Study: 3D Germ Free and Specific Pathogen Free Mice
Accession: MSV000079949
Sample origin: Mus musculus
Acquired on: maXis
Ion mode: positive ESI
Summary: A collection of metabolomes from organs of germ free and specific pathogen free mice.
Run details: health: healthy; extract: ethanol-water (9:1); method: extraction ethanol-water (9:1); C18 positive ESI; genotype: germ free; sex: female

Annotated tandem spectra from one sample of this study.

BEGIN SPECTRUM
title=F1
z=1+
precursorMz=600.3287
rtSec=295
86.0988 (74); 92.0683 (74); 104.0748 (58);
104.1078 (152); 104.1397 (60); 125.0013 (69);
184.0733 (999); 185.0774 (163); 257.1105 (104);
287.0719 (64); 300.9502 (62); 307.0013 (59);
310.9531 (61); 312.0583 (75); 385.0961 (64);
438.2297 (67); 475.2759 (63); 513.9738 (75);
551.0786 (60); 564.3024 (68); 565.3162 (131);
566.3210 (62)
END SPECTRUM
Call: The ion is C30H51NO9P+. Likely class: Glycerophospholipids. Confidence 0.94.
Annotated peaks: 565.3162 C30H48NO7P+•; 287.0719 C19H11O3+; 104.1078 C5H14NO+

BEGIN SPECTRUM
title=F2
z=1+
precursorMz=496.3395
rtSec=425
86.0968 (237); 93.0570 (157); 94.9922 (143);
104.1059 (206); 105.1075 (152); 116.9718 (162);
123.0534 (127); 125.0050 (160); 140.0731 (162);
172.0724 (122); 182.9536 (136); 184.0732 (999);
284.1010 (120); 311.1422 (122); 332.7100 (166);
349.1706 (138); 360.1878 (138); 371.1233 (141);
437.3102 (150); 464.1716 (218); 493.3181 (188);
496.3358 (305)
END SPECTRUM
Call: Fragments are those of a lysophosphatidylcholine. Mass fits LPC 16:0, C24H50NO7P, as [M+H]+.
Annotated peaks: 496.3358 C24H51NO7P+ precursor; 172.0724 C4H15NO4P+; 93.0570 C6H7N+•; 86.0968 C5H12N+

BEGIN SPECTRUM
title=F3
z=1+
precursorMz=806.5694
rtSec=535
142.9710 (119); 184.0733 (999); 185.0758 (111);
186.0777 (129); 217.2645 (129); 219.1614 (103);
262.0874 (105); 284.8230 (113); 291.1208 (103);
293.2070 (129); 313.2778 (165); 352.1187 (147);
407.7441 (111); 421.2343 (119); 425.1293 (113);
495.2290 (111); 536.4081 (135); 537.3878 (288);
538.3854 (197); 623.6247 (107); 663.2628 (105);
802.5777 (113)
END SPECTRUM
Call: [M+H]+ of PC 38:6, C46H80NO8P (rule-based lipid annotation).
Annotated peaks: 538.3854 C27H57NO7P+; 421.2343 C20H38O7P+; 352.1187 C20H18NO5+; 313.2778 C22H35N+•; 291.1208 C9H24O8P+; 262.0874 C17H12NO2+; 219.1614 C14H21NO+•

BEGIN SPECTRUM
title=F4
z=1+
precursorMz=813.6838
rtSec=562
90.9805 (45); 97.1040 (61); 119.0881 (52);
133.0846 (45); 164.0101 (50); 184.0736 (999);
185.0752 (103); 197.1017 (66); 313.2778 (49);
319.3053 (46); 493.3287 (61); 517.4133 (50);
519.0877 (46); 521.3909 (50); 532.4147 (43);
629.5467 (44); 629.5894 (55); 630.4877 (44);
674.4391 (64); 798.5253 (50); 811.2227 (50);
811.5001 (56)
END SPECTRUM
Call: Fragments are those of a sphingomyelin. Mass fits SM 42:2;O2, C47H93N2O6P, as [M+H]+. Only the total of carbons and double bonds is known.
Annotated peaks: 630.4877 C35H69NO6P+; 532.4147 C29H59NO5P+; 517.4133 C28H58N2O4P+; 164.0101 C4H7NO4P+
